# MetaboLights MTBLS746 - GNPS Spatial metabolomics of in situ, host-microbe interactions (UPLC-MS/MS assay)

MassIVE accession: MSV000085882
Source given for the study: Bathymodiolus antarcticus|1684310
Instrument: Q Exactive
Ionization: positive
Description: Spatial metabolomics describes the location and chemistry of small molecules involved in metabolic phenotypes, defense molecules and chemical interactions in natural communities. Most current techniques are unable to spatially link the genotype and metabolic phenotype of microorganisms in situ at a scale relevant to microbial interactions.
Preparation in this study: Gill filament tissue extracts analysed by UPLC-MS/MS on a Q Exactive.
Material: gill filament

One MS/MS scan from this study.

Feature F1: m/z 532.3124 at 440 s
0-20%: 89.0601; 73.0290 [C3H5O2+]; 120.0809 [C8H10N+]; 86.0968 [C5H12N+]; 314.2073 [C15H28N3O4+]; 219.1129 [C12H15N2O2+]; 191.1176 [C11H15N2O+]
20-100%: 183.1491 [C10H19N2O+]; 211.1439 [C11H19N2O2+]; 70.0658 [C4H8N+]
Assignment: Ion C27H42N5O6+, likely [M+H]+ of C27H41N5O6; structure open. Class: Polypeptides. (p = 0.95)
